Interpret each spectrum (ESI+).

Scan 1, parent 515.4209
471.4310; 1000 C31H55N2O+ / 114.0916; 688 C6H12NO+ / 131.1180; 603 C6H15N2O+ / 403.3683; 249 C26H47N2O+ / 137.1325; 129 C10H17+ /
95.0860; 90 C7H11+ / 81.0705; 84 C6H9+ / 143.1179; 77 C7H15N2O+ / 199.1805; 75 C11H23N2O+ / 515.4216; 73 precursor /
84.0814; 60 C5H10N+ / 335.3055; 58 C21H39N2O+ / 109.1015; 52 C8H13+ / 149.1324; 41 C11H17+
Which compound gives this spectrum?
Ion C32H55N2O3+, likely [M+H]+ of C32H54N2O3; structure open. Class: Prenol lipids. Estimated probability 0.94. Retention time: 10.0 min.

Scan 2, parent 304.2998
304.2999; 1000 precursor / 91.0548; 379 C7H7+ / 212.2373; 217 C14H30N+ / 84.0814; 40 C5H10N+
Which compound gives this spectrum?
Composition C21H38N+; not identified further. Class: Benzene and substituted derivatives. Estimated probability 1.00. Retention time: 10.1 min.

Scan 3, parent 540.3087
112.1124; 1000 C7H14N+ / 522.2979; 699 C28H45NO6P+ / 540.3083; 229 precursor / 424.3210; 217 / 178.1590; 111 C12H20N+ /
184.0733; 107 C5H15NO4P+ / 442.3316; 97 C28H44NO3+ / 104.1074; 62 C5H14NO+ / 105.0702; 57 C8H9+ / 126.1279; 49 C8H16N+ /
460.3429; 41 C28H46NO4+
What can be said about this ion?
Formula C28H46NO7P ([M+H]+), rings plus double bonds: 7. No structure assigned. Retention time: 9.8 min.

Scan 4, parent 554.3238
184.0734; 1000 C5H15NO4P+ / 104.1074; 796 C5H14NO+ / 86.0970; 225 C5H12N+ / 125.0000; 126 C2H6O4P+ / 554.3253; 112 precursor /
536.3118; 59
Annotation?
[M+H]+ of LPC 21:6, C29H48NO7P (rule-based lipid annotation). The chain is known only by its carbons and double bonds. Retention time: 9.9 min.

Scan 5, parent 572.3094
237.2214; 1000 C16H29O+ / 311.2581; 947 C19H35O3+ / 219.2109; 604 C16H27+ / 121.1015; 435 C9H13+ / 135.1171; 387 C10H15+ /
81.0705; 349 C6H9+ / 104.1073; 300 / 95.0861; 271 C7H11+ / 329.2685; 271 C19H37O4+ / 255.2325; 215 C16H31O2+ /
123.1172; 210 C9H15+ / 109.1016; 197 C8H13+ / 83.0861; 183 C6H11+ / 184.0735; 183 C9H12O4+• / 149.1323; 174 C11H17+ /
107.0858; 172 C8H11+ / 91.0547; 163 C7H7+ / 93.0705; 154 C7H9+ / 258.2798; 150 C16H36NO+ / 97.1016; 138 C7H13+ /
79.0548; 114 C6H7+ / 125.0002; 102 / 137.1330; 102 C10H17+ / 111.0811; 89 C7H11O+ / 105.0704; 86 C8H9+ /
88.0400; 86 / 119.0860; 85 C9H11+ / 133.1016; 85 C10H13+ / 89.0427; 79 C4H9S+ / 163.1484; 75 C12H19+ /
537.2755; 74 C25H45O10S+ / 186.0783; 74 / 131.0858; 70 C10H11+ / 445.2370; 70 / 98.9848; 67 /
135.0808; 66 C9H11O+
Identity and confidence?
Composition C25H50NO11S+; not identified further. Class: Glycerolipids. Estimated probability 0.99. Retention time: 10.0 min.

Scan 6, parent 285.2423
285.2447; 1000 precursor / 95.0860; 403 C7H11+ / 81.0705; 263 C6H9+ / 109.1015; 240 C8H13+ / 267.2104; 172 /
85.1017; 165 C6H13+ / 133.1012; 135 C10H13+ / 119.0858; 124 C9H11+ / 183.1168; 120 / 225.1277; 120 /
267.1752; 116 / 171.1169; 113 / 105.0703; 110 C8H9+ / 243.1381; 109 / 229.2159; 105 C14H29O2+ /
123.1172; 102 C9H15+ / 267.1391; 102 / 157.1012; 97 / 145.1011; 95 C11H13+ / 201.1640; 94 C15H21+ /
211.1483; 94 / 197.1323; 92 / 225.1640; 86 / 147.1166; 82 C11H15+ / 159.1168; 81 /
83.0861; 81 C6H11+ / 143.0854; 80 / 121.1016; 80 C9H13+ / 211.1122; 80 / 97.1017; 79 C7H13+ /
107.0858; 78 C8H11+ / 189.1635; 76 C14H21+ / 169.1010; 75 / 131.0853; 75 C10H11+ / 201.1275; 74 /
135.0805; 72 C9H11O+
What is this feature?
Composition C17H33O3+; not identified further. Estimated probability 0.99. Retention time: 10.1 min.

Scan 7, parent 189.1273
189.1273; 1000 precursor / 171.1168; 717 C13H15+ / 156.0934; 302 C12H12+• / 159.1168; 174 C12H15+ / 145.1012; 135 C11H13+ /
147.1169; 96 C11H15+ / 119.0858; 79 C9H11+ / 143.0855; 78 C11H11+ / 105.0702; 66 C8H9+ / 147.0806; 58 C10H11O+ /
133.1012; 56 C10H13+ / 174.1037; 53 / 161.1322; 32 C12H17+ / 131.0861; 30 C10H11+
Identity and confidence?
Composition C13H17O+; not identified further. Estimated probability 1.00. Retention time: 9.8 min.

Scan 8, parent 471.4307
471.4310; 1000 precursor / 114.0917; 483 C6H12NO+ / 131.1180; 421 C6H15N2O+ / 403.3685; 191 / 95.0861; 74 C7H11+ /
81.0705; 68 C6H9+ / 137.1325; 64 C10H17+ / 335.3061; 56 / 199.1805; 55 / 109.1014; 46 C8H13+ /
84.0813; 45 / 143.1179; 45 / 135.1169; 38 C10H15+ / 149.1326; 36 C11H17+ / 107.0860; 34 C8H11+ /
123.1172; 31 C9H15+ / 93.0704; 27 C7H9+ / 318.2799; 27 / 121.1015; 23 C9H13+ / 197.1648; 21 /
299.2585; 20
What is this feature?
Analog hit: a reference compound | CC(=O)NCCCCNC1CCC2(C)C(CCC3C2CCC2(C)C(C(C)CCCC(C)C)CCC32)C1 | [M+H]+ | delta -30.0470 | -C2H6. That gives C31H54N2O ([M+H]+). The formula is firmer than the structure. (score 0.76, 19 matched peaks). Retention time: 10.3 min.

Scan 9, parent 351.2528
163.1118; 1000 C11H15O+ / 119.0858; 941 C9H11+ / 105.0702; 929 C8H9+ / 333.2429; 894 C21H33O3+ / 155.1067; 878 C9H15O2+ /
247.1691; 835 C16H23O2+ / 161.1326; 835 C12H17+ / 145.1010; 785 C11H13+ / 93.0704; 773 C7H9+ / 121.1014; 767 C9H13+ /
81.0704; 762 C6H9+ / 107.0859; 705 C8H11+ / 133.1013; 701 C10H13+ / 259.2059; 699 C18H27O+ / 109.1016; 664 C8H13+ /
159.1169; 655 C12H15+ / 95.0861; 634 C7H11+ / 147.1168; 613 C11H15+ / 175.1486; 606 C13H19+ / 127.1119; 585 C8H15O+ /
241.1943; 579 / 171.1166; 573 C13H15+ / 131.0858; 523 C10H11+ / 91.0547; 509 C7H7+ / 109.0653; 504 C7H9O+ /
185.1328; 459 C14H17+ / 149.0959; 446 C10H13O+ / 157.1011; 441 C12H13+ / 351.2501; 429 precursor / 97.0653; 429 C6H9O+ /
79.0547; 406 C6H7+ / 135.1170; 405 C10H15+ / 123.0805; 394 C8H11O+ / 173.1326; 387 C13H17+ / 137.0964; 385 C9H13O+ /
161.0965; 359 C11H13O+
Annotation?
Ion C21H35O4+, likely [M+H]+ of C21H34O4; structure open. Estimated probability 0.87. Retention time: 9.9 min.

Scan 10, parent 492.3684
112.1124; 1000 C7H14N+ / 492.3704; 573 precursor / 162.0761; 519 C6H12NO4+ / 474.3575; 134 C29H48NO4+ / 104.1074; 94 C5H14NO+ /
442.3323; 89 C28H44NO3+ / 460.3428; 71 C28H46NO4+ / 107.0860; 69 C8H11+ / 145.1013; 59 C11H13+ / 95.0862; 53 C7H11+ /
109.1016; 52 C8H13+ / 81.0705; 49 C6H9+ / 105.0703; 48 C8H9+ / 93.0704; 47 C7H9+ / 144.0658; 46 C6H10NO3+ /
119.0858; 46 C9H11+ / 133.1015; 44 C10H13+ / 84.0449; 43 C4H6NO+ / 121.1018; 42 C9H13+ / 171.1174; 40 C13H15+
Best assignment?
Ion formula probably C29H50NO5+. Estimated probability 0.84. Retention time: 10.0 min.

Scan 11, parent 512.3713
104.1074; 1000 C5H14NO+ / 512.3715; 211 precursor / 184.0734; 148 C5H15NO4P+ / 86.0970; 112 C5H12N+ / 125.0001; 59 C2H6O4P+
What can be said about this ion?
Composition C25H55NO7P+; not identified further. Class: Glycerophospholipids. Estimated probability 0.99. Retention time: 10.2 min.

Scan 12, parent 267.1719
98.9846; 1000 H4O4P+ / 207.1379; 168 / 235.1328; 159 / 129.0548; 126 / 101.0601; 124 /
165.0910; 41
Annotation?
Ion C12H28O4P+, likely [M+H]+ of C12H27O4P; structure open. Class: Organic phosphoric acids and derivatives. Estimated probability 0.98. Retention time: 10.2 min.
Structure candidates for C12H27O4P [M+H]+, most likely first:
Tributyl phosphate, CCCCOP(=O)(OCCCC)OCCCC: 0.30
Triisobutyl phosphate, CC(C)COP(=O)(OCC(C)C)OCC(C)C: 0.04
tritert-butyl phosphate, CC(C)(C)OP(=O)(OC(C)(C)C)OC(C)(C)C: 0.03
none of these: 0.63

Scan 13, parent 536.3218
169.0862; 1000 C9H13O3+ / 501.2832; 979 / 285.1482; 826 / 483.2739; 535 C29H39O6+ / 193.1222; 439 C12H17O2+ /
145.1013; 354 C11H13+ / 109.0651; 329 C7H9O+ / 119.0859; 311 C9H11+ / 159.1164; 296 C12H15+ / 95.0861; 290 C7H11+ /
247.1316; 276 / 161.0963; 273 C11H13O+ / 184.0731; 269 C9H12O4+• / 133.1016; 267 C10H13+ / 151.0755; 264 C9H11O2+ /
105.0704; 255 C8H9+ / 303.1588; 254 C18H23O4+ / 131.0858; 250 C10H11+ / 81.0706; 243 C6H9+ / 183.1167; 240 C14H15+ /
107.0860; 230 C8H11+ / 157.1012; 228 C12H13+ / 123.0805; 223 C8H11O+ / 91.0548; 210 C7H7+ / 175.1119; 190 C12H15O+ /
129.0701; 182 C10H9+ / 143.0859; 180 C11H11+ / 99.0445; 176 C5H7O2+ / 95.0498; 175 C6H7O+ / 147.0807; 172 C10H11O+ /
169.1012; 170 C13H13+ / 121.1014; 165 C9H13+ / 83.0497; 164 C5H7O+ / 93.0704; 162 C7H9+ / 109.1016; 156 C8H13+ /
135.0807; 154 C9H11O+
Which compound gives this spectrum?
Ion C29H46NO8+, likely [M+NH4]+ of C29H42O8; structure open. Estimated probability 0.97. Retention time: 10.2 min.

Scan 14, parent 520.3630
184.0734; 1000 / 520.3630; 458 precursor / 236.1492; 327 C10H22NO5+ / 86.0970; 103 / 502.3546; 80 C30H48NO5+ /
126.0550; 58 C6H8NO2+ / 95.0859; 58 C7H11+ / 119.0859; 55 C9H11+ / 107.0856; 54 C8H11+ / 317.3240; 52 /
91.0548; 51 C7H7+ / 125.0001; 49 / 93.0704; 47 C7H9+ / 159.1174; 47 C12H15+ / 145.1014; 47 C11H13+ /
105.0704; 46 C8H9+ / 81.0705; 44 C6H9+ / 144.1022; 44 C7H14NO2+ / 121.1013; 43 C9H13+ / 131.0859; 43 C10H11+ /
133.1013; 42 C10H13+ / 138.0551; 40 C7H8NO2+
Best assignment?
lyso-DGTS or lyso-DGTA betaine lipid; LDGTS 20:5; C30H49NO6; [M+H]+. Retention time: 10.0 min.

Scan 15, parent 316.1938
215.1101; 1000 C11H19O2S+ / 169.1046; 941 C10H17S+ / 232.1366; 498 C11H22NO2S+ / 150.0631; 497 / 149.0598; 491 C9H9O2+ /
106.0867; 314 C4H12NO2+ / 88.0763; 223 C4H10NO+ / 186.1312; 223 C10H20NS+ / 105.0339; 140 C7H5O+ / 135.1169; 121 C10H15+ /
270.1888; 119 C15H28NOS+ / 298.3102; 82 / 127.0578; 80 C7H11S+ / 316.1961; 77 precursor / 106.0373; 76 /
102.0918; 73 C5H12NO+ / 157.1045; 60 C9H17S+ / 93.0704; 56 C7H9+ / 113.0424; 47 C6H9S+
Identity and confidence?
Composition C16H30NO3S+; not identified further. Estimated probability 0.97. Retention time: 9.9 min.

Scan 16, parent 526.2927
112.1124; 1000 C7H14N+ / 385.2733; 980 / 91.0547; 438 C7H7+ / 93.0704; 436 C7H9+ / 131.0858; 389 C10H11+ /
79.0548; 351 C6H7+ / 145.1013; 350 C11H13+ / 121.0650; 342 C8H9O+ / 81.0705; 338 C6H9+ / 105.0702; 324 C8H9+ /
107.0857; 306 C8H11+ / 102.0556; 295 C4H8NO2+ / 133.1014; 295 C10H13+ / 95.0859; 287 C7H11+ / 119.0858; 276 C9H11+ /
95.0497; 265 C6H7O+ / 117.0703; 205 C9H9+ / 159.1173; 204 C12H15+ / 121.1014; 190 C9H13+ / 157.1012; 177 C12H13+ /
183.1174; 173 C14H15+ / 109.1016; 172 C8H13+ / 143.0855; 169 C11H11+ / 98.9847; 160 H4O4P+ / 147.1171; 155 C11H15+ /
171.1173; 153 C13H15+ / 169.1016; 152 C13H13+ / 109.0652; 145 C7H9O+ / 184.0740; 144 C5H15NO4P+ / 135.1171; 141 C10H15+ /
123.1167; 141 C9H15+ / 97.0653; 130 C6H9O+ / 123.0810; 129 C8H11O+ / 149.0964; 127 C10H13O+ / 173.1326; 126 C13H17+ /
122.0684; 126
What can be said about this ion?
Composition C27H45NO7P+; not identified further. Estimated probability 0.92. Retention time: 10.0 min.

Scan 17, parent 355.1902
355.1894; 1000 precursor / 223.1120; 663 C16H15O+ / 195.1168; 543 C15H15+ / 277.1585; 492 C20H21O+ / 133.1012; 350 C10H13+ /
81.0705; 308 C6H9+ / 119.0858; 301 C9H11+ / 249.1636; 278 C19H21+ / 157.1010; 273 C12H13+ / 337.1784; 269 /
95.0861; 240 C7H11+ / 291.1756; 235 C21H23O+ / 319.1667; 225 / 107.0858; 224 C8H11+ / 109.1016; 224 C8H13+ /
93.0704; 224 C7H9+ / 121.1017; 221 C9H13+ / 105.0701; 219 C8H9+ / 145.1012; 217 C11H13+ / 95.0499; 208 C6H7O+ /
143.0857; 206 C11H11+ / 109.0650; 201 C7H9O+ / 199.1116; 200 C14H15O+ / 149.0603; 199 C9H9O2+ / 147.0807; 194 C10H11O+ /
309.1864; 188 C21H25O2+ / 295.1685; 187 / 171.1167; 179 C13H15+ / 207.1175; 175 C16H15+ / 135.0807; 167 C9H11O+ /
91.0548; 164 C7H7+ / 197.1331; 162 C15H17+ / 181.1017; 151 C14H13+ / 155.1066; 150 C9H15O2+ / 175.1118; 136 C12H15O+ /
161.0963; 134 C11H13O+
What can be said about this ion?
Composition C22H27O4+; not identified further. Estimated probability 1.00. Retention time: 10.2 min.

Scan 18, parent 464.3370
464.3374; 1000 precursor / 112.1124; 974 C7H14N+ / 446.3268; 194 C27H44NO4+
Identity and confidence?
Ion formula probably C27H46NO5+. Class: Steroids and steroid derivatives. Estimated probability 0.89. Retention time: 9.8 min.

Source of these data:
Source given for the study: environmental samples
Instrument: Q Exactive
Extract: solid-phase extraction, PPL cartridge
Material: seawater dissolved organic matter
Setting: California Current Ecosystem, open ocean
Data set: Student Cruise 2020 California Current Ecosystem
Keywords: DOM, Ocean, CCE
